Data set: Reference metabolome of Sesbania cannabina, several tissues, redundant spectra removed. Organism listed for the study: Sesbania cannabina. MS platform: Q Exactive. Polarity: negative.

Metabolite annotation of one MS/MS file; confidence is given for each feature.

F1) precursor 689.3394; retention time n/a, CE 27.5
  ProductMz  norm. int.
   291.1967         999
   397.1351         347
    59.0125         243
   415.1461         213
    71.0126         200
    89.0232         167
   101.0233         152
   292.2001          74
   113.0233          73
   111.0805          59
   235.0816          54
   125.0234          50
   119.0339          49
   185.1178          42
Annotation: Ion formula C33H53O15-; adduct and structure open. Likely class: Fatty Acyls. Estimated probability 0.96.
Peak assignments: m/z 185.1178 C10H17O3-; m/z 235.0816 C9H15O7-; m/z 291.1967 C18H27O3-; m/z 397.1351 C15H25O12-; m/z 415.1461 C15H27O13-

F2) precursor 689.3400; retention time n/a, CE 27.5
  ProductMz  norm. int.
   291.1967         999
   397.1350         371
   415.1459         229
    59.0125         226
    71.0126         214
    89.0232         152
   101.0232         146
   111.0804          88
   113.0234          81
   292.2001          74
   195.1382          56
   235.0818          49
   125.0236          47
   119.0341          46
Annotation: Ion formula C33H53O15-; adduct and structure open. Likely class: Fatty Acyls. Estimated probability 0.96.
Peak assignments: m/z 119.0341 C4H7O4-; m/z 125.0236 C6H5O3-; m/z 195.1382 C12H19O2-; m/z 235.0818 C9H15O7-; m/z 291.1967 C18H27O3-; m/z 397.1350 C15H25O12-; m/z 415.1459 C15H27O13-

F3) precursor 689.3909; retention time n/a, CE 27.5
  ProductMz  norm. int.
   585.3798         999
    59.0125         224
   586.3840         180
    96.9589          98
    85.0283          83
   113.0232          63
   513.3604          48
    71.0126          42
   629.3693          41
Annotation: Likely formula C38H58O11 ([M-H]-, ion C38H57O11-). Likely class: Prenol lipids. Estimated probability 0.93.
Peak assignments: m/z 513.3604 C32H49O5-; m/z 585.3798 C35H53O7-; m/z 629.3693 C36H53O9- (C2H4O2 lost)

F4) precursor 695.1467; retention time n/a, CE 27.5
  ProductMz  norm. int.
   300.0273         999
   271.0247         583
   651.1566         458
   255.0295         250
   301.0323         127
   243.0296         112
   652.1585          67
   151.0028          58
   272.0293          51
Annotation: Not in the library, but it fragments like Quercetin 3-O-malonylglucoside (O=C(O)CC(=O)OCC1OC(Oc2c(-c3ccc(O)c(O)c3)oc3cc(O)cc(O)c3c2=O)C(O)C(O)C1O) offset by +146.0579 = +C6H10O4. Formula C30H32O19, [M-H]-.
Peak assignments: m/z 243.0296 C13H7O5-; m/z 300.0273 C15H8O7-•; m/z 651.1566 C29H31O17- (CO2 lost)

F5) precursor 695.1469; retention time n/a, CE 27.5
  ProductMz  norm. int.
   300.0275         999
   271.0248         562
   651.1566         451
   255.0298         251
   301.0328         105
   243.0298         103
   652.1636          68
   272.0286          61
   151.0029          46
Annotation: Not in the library, but it fragments like Quercetin 3-O-malonylglucoside (O=C(O)CC(=O)OCC1OC(Oc2c(-c3ccc(O)c(O)c3)oc3cc(O)cc(O)c3c2=O)C(O)C(O)C1O) offset by +146.0579 = +C6H10O4. Ion C30H31O19-, neutral C30H32O19.
Peak assignments: m/z 243.0298 C13H7O5-; m/z 300.0275 C15H8O7-•; m/z 651.1566 C29H31O17- (CO2 lost)

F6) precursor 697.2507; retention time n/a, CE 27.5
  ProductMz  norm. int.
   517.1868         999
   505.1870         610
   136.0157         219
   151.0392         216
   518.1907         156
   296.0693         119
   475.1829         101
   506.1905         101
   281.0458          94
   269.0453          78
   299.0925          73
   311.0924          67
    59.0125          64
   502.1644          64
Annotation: Likely formula C36H42O14 ([M-H]-, ion C36H41O14-). Estimated probability 0.99.
Peak assignments: m/z 136.0157 C7H4O3-•; m/z 151.0392 C8H7O3-; m/z 269.0453 C15H9O5-; m/z 281.0458 C16H9O5-; m/z 296.0693 C17H12O5-•; m/z 299.0925 C17H15O5-; m/z 311.0924 C18H15O5-; m/z 475.1829 C21H31O12-; m/z 505.1870 C29H29O8-; m/z 517.1868 C30H29O8-
Possible structures for C36H42O14 [M-H]- (probability): COc1cc(C2Oc3c(OC)cc(C4OCC5C(c6ccc(OC7OC(CO)C(O)C(O)C7O)c(OC)c6)OCC45)cc3C2CO)ccc1O (in silico): 0.11; COc1cc(C2Oc3c(OC)cc(C4OCC5C(c6ccc(O)c(OC)c6)OCC45)cc3C2COC2OC(CO)C(O)C(O)C2O)ccc1O (in silico): 0.03; something else: 0.86

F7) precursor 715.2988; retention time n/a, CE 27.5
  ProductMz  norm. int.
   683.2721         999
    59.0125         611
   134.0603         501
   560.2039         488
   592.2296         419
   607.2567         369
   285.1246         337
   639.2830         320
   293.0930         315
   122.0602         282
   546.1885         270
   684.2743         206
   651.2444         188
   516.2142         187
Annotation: Likely formula C38H44N4O10 ([M-H]-, ion C38H43N4O10-). Likely class: Tetrapyrroles and derivatives. Estimated probability 0.98.
Peak assignments: m/z 285.1246 C16H17N2O3-; m/z 293.0930 C17H13N2O3-; m/z 516.2142 C29H30N3O6-; m/z 546.1885 C29H28N3O8-; m/z 560.2039 C30H30N3O8-; m/z 592.2296 C31H34N3O9-; m/z 639.2830 C36H39N4O7- (C2H4O3 lost); m/z 651.2444 C36H35N4O8- (C2H8O2 lost); m/z 683.2721 C37H39N4O9- (CH4O lost)

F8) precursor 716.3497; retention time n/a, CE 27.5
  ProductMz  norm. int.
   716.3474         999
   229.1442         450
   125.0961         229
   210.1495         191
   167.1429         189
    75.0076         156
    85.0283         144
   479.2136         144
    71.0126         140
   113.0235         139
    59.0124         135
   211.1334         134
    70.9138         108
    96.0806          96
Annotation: No confident match or formula.

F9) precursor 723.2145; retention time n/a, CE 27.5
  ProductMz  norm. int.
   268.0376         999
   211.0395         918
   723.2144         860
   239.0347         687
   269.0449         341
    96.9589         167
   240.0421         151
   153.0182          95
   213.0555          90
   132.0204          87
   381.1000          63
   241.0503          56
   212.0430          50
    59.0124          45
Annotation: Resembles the [M-H]- spectrum of Kaempferol-3-O-galactoside-6''-rhamnoside-3'''-rha (CC1OC(OC2C(O)C(C)OC(OCC3OC(Oc4c(-c5ccc(O)cc5)oc5cc(O)cc(O)c5c4=O)C(O)C(O)C3O)C2O)C(O)C(O)C1O, m/z 739.2091); the precursor differs by -O. So [M-H]- of C33H40O18. The formula is firmer than the structure.
Peak assignments: m/z 211.0395 C13H7O3-; m/z 213.0555 C13H9O3-; m/z 240.0421 C14H8O4-•; m/z 241.0503 C14H9O4-; m/z 268.0376 C15H8O5-•; m/z 269.0449 C15H9O5-; m/z 723.2144 C33H39O18- (precursor)

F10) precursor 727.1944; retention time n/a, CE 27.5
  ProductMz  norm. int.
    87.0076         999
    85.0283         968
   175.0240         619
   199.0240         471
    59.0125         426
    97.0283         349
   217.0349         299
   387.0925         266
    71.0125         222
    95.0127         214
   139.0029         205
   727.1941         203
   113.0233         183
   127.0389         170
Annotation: Unknown.

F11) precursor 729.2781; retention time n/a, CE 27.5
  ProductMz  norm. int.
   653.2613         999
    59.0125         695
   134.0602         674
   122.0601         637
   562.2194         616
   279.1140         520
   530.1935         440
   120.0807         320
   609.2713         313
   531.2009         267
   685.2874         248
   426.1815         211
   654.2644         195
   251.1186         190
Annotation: Likely formula C38H42N4O11 ([M-H]-, ion C38H41N4O11-). Likely class: Tetrapyrroles and derivatives. Estimated probability 0.92.
Peak assignments: m/z 122.0601 C5H6N4-•; m/z 134.0602 C6H6N4-•; m/z 251.1186 C16H15N2O-; m/z 279.1140 C17H15N2O2-; m/z 426.1815 C26H24N3O3-; m/z 530.1935 C29H28N3O7-; m/z 562.2194 C30H32N3O8-; m/z 653.2613 C36H37N4O8- (C2H4O3 lost); m/z 685.2874 C37H41N4O9- (CO2 lost)
Possible structures for C38H42N4O11 [M-H]- (probability): C=CC1=C(C)C(Cc2[nH]c(C3c4[nH]c(Cc5[nH]c(C=O)c(C)c5CCOC(=O)CC(=O)O)c(C)c4C(=O)C3C(=O)OC)c(CCC(=O)O)c2C)NC1=O (in silico): 0.09; COC(=O)C1C(=O)c2c([nH]c(Cc3[nH]c(C=O)c(C)c3CCOC(C)=O)c2C)C1c1[nH]c(CC2NC(=O)C(C=CC(=O)O)=C2C)c(C)c1CCC(=O)O (in silico): 0.04; something else: 0.87

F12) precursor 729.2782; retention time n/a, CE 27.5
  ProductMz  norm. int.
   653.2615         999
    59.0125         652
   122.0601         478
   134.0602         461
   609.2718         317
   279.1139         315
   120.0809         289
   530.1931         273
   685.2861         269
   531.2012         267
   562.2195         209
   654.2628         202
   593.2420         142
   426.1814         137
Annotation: Likely formula C38H42N4O11 ([M-H]-, ion C38H41N4O11-). Likely class: Tetrapyrroles and derivatives. Estimated probability 0.92.
Peak assignments: m/z 120.0809 C8H10N-; m/z 122.0601 C5H6N4-•; m/z 279.1139 C17H15N2O2-; m/z 426.1814 C26H24N3O3-; m/z 530.1931 C29H28N3O7-; m/z 562.2195 C30H32N3O8-; m/z 593.2420 C34H33N4O6-; m/z 653.2615 C36H37N4O8- (C2H4O3 lost); m/z 685.2861 C37H41N4O9- (CO2 lost)
Possible structures for C38H42N4O11 [M-H]- (probability): C=CC1=C(C)C(Cc2[nH]c(C3c4[nH]c(Cc5[nH]c(C=O)c(C)c5CCOC(=O)CC(=O)O)c(C)c4C(=O)C3C(=O)OC)c(CCC(=O)O)c2C)NC1=O (in silico): 0.09; COC(=O)C1C(=O)c2c([nH]c(Cc3[nH]c(C=O)c(C)c3CCOC(C)=O)c2C)C1c1[nH]c(CC2NC(=O)C(C=CC(=O)O)=C2C)c(C)c1CCC(=O)O (in silico): 0.04; something else: 0.87

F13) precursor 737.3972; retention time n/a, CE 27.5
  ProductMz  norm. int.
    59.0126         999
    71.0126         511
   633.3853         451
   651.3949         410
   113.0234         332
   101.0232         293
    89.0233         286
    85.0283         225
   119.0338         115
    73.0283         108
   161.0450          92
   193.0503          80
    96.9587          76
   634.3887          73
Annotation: Unknown.

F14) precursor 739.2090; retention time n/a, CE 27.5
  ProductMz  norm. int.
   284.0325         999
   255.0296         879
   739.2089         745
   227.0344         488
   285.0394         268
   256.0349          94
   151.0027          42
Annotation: Neutral formula C33H40O19 ([M-H]-); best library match Clitorin, SMILES C1(O)C(C)OC(OC2C(Oc3c(-c4ccc(O)cc4)oc4cc(O)cc(O)c4c3=O)OC(COC3OC(C)C(O)C(O)C3O)C(O)C2O)C(O)C1O. No standard was run, so an isomer is possible.
Peak assignments: m/z 227.0344 C13H7O4-; m/z 284.0325 C15H8O6-•; m/z 739.2089 C33H39O19- (precursor)

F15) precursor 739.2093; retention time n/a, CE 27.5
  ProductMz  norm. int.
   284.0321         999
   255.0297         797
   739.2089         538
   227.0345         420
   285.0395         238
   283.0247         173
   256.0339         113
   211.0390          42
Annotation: Clitorin, C33H40O19, [M-H]-, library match (level 2). SMILES CC1OC(OCC2OC(Oc3c(-c4ccc(O)cc4)oc4cc(O)cc(O)c4c3=O)C(OC3OC(C)C(O)C(O)C3O)C(O)C2O)C(O)C(O)C1O Regioisomers cannot be ruled out by MS2.
Peak assignments: m/z 227.0345 C13H7O4-; m/z 284.0321 C15H8O6-•; m/z 739.2089 C33H39O19- (precursor)

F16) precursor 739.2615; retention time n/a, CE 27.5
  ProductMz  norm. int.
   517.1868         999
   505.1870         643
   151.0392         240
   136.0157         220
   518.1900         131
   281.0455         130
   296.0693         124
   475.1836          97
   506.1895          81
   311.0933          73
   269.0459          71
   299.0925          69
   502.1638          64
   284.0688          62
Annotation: Likely formula C38H44O15 ([M-H]-, ion C38H43O15-). Estimated probability 0.94.
Peak assignments: m/z 136.0157 C7H4O3-•; m/z 151.0392 C8H7O3-; m/z 269.0459 C15H9O5-; m/z 281.0455 C16H9O5-; m/z 296.0693 C17H12O5-•; m/z 299.0925 C17H15O5-; m/z 311.0933 C18H15O5-; m/z 475.1836 C21H31O12-; m/z 505.1870 C29H29O8-; m/z 517.1868 C30H29O8-

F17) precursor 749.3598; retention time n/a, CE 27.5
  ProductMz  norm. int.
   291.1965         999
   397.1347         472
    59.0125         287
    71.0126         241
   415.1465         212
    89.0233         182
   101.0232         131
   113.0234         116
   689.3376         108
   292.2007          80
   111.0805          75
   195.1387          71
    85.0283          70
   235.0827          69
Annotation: Unknown.

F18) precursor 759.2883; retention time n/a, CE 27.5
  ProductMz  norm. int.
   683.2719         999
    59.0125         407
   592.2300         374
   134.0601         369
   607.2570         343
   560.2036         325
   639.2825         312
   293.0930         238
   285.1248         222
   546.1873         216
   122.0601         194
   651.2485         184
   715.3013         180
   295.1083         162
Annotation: Likely formula C39H44N4O12 ([M-H]-, ion C39H43N4O12-). Likely class: Tetrapyrroles and derivatives. Estimated probability 0.97.
Peak assignments: m/z 122.0601 C5H6N4-•; m/z 134.0601 C6H6N4-•; m/z 285.1248 C16H17N2O3-; m/z 293.0930 C17H13N2O3-; m/z 295.1083 C17H15N2O3-; m/z 546.1873 C29H28N3O8-; m/z 560.2036 C30H30N3O8-; m/z 592.2300 C31H34N3O9-; m/z 683.2719 C37H39N4O9- (C2H4O3 lost); m/z 715.3013 C38H43N4O10- (CO2 lost)

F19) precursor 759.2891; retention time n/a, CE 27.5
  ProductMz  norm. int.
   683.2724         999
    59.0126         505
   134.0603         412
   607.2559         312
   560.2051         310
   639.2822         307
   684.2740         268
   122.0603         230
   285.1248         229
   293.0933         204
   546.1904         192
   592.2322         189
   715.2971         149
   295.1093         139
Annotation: Likely formula C39H44N4O12 ([M-H]-, ion C39H43N4O12-). Likely class: Tetrapyrroles and derivatives. Estimated probability 0.96.
Peak assignments: m/z 122.0603 C7H8NO-; m/z 134.0603 C8H8NO-; m/z 285.1248 C16H17N2O3-; m/z 293.0933 C17H13N2O3-; m/z 295.1093 C17H15N2O3-; m/z 560.2051 C30H30N3O8-; m/z 683.2724 C37H39N4O9- (C2H4O3 lost); m/z 715.2971 C38H43N4O10- (CO2 lost)

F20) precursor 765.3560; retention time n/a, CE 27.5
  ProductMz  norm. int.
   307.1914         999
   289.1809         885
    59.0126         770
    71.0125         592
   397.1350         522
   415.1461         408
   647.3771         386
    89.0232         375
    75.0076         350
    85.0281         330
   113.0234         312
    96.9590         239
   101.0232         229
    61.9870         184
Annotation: No confident match or formula.

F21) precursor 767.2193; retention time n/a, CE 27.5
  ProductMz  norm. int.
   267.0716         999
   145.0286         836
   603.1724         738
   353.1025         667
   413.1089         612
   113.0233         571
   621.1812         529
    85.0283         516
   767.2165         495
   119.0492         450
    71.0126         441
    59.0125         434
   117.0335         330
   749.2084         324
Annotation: Likely formula C38H40O17 ([M-H]-, ion C38H39O17-). Estimated probability 0.97.
Peak assignments: m/z 145.0286 C9H5O2-; m/z 267.0716 C9H15O9-; m/z 353.1025 C20H17O6-; m/z 413.1089 C18H21O11-; m/z 603.1724 C29H31O14-; m/z 621.1812 C29H33O15-; m/z 749.2084 C38H37O16- (H2O lost); m/z 767.2165 C38H39O17- (precursor)

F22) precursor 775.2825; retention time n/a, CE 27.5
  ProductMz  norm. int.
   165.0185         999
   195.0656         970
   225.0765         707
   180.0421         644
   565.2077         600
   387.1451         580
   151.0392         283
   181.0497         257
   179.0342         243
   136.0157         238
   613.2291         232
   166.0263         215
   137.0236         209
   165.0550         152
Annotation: Likely formula C38H48O17 ([M-H]-, ion C38H47O17-). Likely class: Lignan glycosides. Estimated probability 0.99.
Peak assignments: m/z 136.0157 C7H4O3-•; m/z 137.0236 C7H5O3-; m/z 151.0392 C8H7O3-; m/z 165.0185 C8H5O4-; m/z 165.0550 C9H9O3-; m/z 166.0263 C8H6O4-•; m/z 179.0342 C9H7O4-; m/z 180.0421 C9H8O4-•; m/z 195.0656 C10H11O4-; m/z 225.0765 C11H13O5-; m/z 387.1451 C21H23O7-; m/z 565.2077 C31H33O10-; m/z 613.2291 C32H37O12-

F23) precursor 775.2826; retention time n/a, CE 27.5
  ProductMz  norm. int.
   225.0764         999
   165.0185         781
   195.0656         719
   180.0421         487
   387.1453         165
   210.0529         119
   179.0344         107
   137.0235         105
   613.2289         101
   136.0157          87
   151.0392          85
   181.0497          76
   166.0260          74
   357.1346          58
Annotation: Likely formula C38H48O17 ([M-H]-, ion C38H47O17-). Likely class: Lignan glycosides. Estimated probability 0.98.
Peak assignments: m/z 151.0392 C8H7O3-; m/z 165.0185 C8H5O4-; m/z 179.0344 C9H7O4-; m/z 180.0421 C9H8O4-•; m/z 195.0656 C10H11O4-; m/z 210.0529 C10H10O5-•; m/z 225.0764 C11H13O5-; m/z 357.1346 C20H21O6-; m/z 387.1453 C21H23O7-; m/z 613.2289 C32H37O12-

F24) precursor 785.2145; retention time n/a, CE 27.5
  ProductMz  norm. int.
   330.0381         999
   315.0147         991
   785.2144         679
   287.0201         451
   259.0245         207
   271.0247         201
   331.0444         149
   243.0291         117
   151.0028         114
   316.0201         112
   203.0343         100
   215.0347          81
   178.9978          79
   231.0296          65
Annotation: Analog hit: Typhaneoside | COc1cc(-c2oc3cc(O)cc(O)c3c(=O)c2OC2OC(COC3OC(C)C(O)C(O)C3O)C(O)C(O)C2OC2OC(C)C(O)C(O)C2O)ccc1O | [M-H]- | delta +15.9949 | +O. Formula C34H42O21, [M-H]-. Most simply an extra oxygen (hydroxylated or oxidized form), position undetermined.
Peak assignments: m/z 215.0347 C12H7O4-; m/z 231.0296 C12H7O5-; m/z 243.0291 C13H7O5-; m/z 259.0245 C13H7O6-; m/z 330.0381 C16H10O8-•; m/z 785.2144 C34H41O21- (precursor)

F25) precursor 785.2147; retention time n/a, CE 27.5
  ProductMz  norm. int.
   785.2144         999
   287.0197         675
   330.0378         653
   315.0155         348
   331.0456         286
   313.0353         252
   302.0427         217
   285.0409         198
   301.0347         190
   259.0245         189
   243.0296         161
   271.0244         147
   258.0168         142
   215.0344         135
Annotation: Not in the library, but it fragments like Typhaneoside (COc1cc(-c2oc3cc(O)cc(O)c3c(=O)c2OC2OC(COC3OC(C)C(O)C(O)C3O)C(O)C(O)C2OC2OC(C)C(O)C(O)C2O)ccc1O) offset by +15.9949 = +O. Ion C34H41O21-, neutral C34H42O21. The scaffold is a hypothesis.
Peak assignments: m/z 215.0344 C12H7O4-; m/z 243.0296 C13H7O5-; m/z 259.0245 C13H7O6-; m/z 285.0409 C15H9O6-; m/z 301.0347 C15H9O7-; m/z 302.0427 C15H10O7-•; m/z 313.0353 C16H9O7-; m/z 330.0378 C16H10O8-•; m/z 331.0456 C16H11O8-; m/z 785.2144 C34H41O21- (precursor)

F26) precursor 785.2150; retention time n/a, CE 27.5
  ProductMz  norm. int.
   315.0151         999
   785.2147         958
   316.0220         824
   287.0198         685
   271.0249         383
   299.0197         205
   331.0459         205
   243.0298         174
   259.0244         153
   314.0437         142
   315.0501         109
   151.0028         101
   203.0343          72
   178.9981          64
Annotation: Likely formula C34H42O21 ([M-H]-, ion C34H41O21-). Likely class: Flavonoids. Estimated probability 0.98.
Peak assignments: m/z 203.0343 C11H7O4-; m/z 243.0298 C13H7O5-; m/z 259.0244 C13H7O6-; m/z 314.0437 C16H10O7-•; m/z 315.0501 C16H11O7-; m/z 316.0220 C15H8O8-•; m/z 331.0459 C16H11O8-; m/z 785.2147 C34H41O21- (precursor)

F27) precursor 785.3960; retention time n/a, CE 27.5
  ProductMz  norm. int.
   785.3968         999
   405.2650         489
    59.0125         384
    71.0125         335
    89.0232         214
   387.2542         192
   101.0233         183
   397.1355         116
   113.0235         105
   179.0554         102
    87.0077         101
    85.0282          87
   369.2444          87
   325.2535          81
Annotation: No annotation.

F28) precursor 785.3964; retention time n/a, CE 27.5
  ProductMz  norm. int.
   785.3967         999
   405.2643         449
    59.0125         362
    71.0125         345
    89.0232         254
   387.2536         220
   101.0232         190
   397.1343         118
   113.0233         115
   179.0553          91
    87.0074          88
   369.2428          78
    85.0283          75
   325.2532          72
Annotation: Not annotated.

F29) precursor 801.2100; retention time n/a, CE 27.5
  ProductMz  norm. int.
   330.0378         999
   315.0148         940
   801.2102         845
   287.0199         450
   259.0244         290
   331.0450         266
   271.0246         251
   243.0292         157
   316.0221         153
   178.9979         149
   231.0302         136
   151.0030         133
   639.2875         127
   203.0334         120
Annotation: Likely formula C34H42O22 ([M-H]-, ion C34H41O22-). Estimated probability 0.99.
Peak assignments: m/z 231.0302 C12H7O5-; m/z 243.0292 C13H7O5-; m/z 259.0244 C13H7O6-; m/z 316.0221 C15H8O8-•; m/z 330.0378 C16H10O8-•; m/z 331.0450 C16H11O8-; m/z 801.2102 C34H41O22- (precursor)

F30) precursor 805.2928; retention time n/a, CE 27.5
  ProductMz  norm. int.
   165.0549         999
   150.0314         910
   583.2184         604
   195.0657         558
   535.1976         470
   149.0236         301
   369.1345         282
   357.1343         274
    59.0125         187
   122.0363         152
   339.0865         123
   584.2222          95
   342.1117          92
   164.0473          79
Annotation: Likely formula C37H46O16 ([M+CH3COO]-, ion C39H49O18-). Estimated probability 0.94.
Peak assignments: m/z 149.0236 C8H5O3-; m/z 150.0314 C8H6O3-•; m/z 165.0549 C9H9O3-; m/z 195.0657 C10H11O4-; m/z 339.0865 C19H15O6-; m/z 357.1343 C20H21O6-; m/z 369.1345 C21H21O6-; m/z 535.1976 C30H31O9-; m/z 583.2184 C31H35O11-
